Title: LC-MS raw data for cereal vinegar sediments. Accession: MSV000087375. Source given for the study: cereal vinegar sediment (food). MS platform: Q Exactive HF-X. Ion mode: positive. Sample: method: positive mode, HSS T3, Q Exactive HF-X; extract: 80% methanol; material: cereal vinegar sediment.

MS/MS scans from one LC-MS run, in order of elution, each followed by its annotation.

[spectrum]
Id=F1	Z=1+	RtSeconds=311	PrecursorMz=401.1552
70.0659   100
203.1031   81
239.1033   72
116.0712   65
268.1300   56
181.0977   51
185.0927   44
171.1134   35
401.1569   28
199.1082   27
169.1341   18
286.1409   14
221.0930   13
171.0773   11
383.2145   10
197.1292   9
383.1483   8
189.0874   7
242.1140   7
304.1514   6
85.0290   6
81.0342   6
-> Composition C17H25N2O9+; not identified further. This ion alone may not settle the call. (p = 0.91)

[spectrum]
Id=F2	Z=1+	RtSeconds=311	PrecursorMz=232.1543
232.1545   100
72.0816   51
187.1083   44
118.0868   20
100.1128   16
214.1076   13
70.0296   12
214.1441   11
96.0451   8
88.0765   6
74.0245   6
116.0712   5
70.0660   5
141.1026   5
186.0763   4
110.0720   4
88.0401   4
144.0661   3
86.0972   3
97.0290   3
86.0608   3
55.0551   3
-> Main product ions: 118.0868 C5H12NO2+, 100.1128 C6H14N+, 72.0816 C4H10N+. Composition C11H22NO4+; not identified further. (p = 0.99)

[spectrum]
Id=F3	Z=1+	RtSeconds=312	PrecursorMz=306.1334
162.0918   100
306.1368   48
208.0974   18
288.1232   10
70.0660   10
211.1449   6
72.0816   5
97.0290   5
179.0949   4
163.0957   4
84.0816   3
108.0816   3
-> Composition C16H20NO5+; not identified further. (p = 0.99)

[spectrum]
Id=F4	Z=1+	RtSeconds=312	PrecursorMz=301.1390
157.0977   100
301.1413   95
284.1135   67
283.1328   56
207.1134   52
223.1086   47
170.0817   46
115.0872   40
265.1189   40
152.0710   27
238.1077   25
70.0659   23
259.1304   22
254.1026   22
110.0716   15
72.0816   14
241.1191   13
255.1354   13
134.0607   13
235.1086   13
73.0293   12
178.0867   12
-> Assigned ions: 284.1135 C13H18NO6+, 207.1134 C11H15N2O2+, 157.0977 C7H13N2O2+. Composition C13H21N2O6+; not identified further. Likely class: Carboxylic acids and derivatives. May be an in-source fragment. (p = 0.97)

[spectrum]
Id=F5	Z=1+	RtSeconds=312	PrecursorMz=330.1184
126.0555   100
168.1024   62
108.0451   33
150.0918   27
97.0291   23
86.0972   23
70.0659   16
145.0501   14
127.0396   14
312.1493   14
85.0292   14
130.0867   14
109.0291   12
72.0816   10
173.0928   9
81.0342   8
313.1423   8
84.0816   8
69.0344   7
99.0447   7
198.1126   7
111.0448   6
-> Likely formula C14H19NO8 ([M+H]+, ion C14H20NO8+). (p = 0.93)
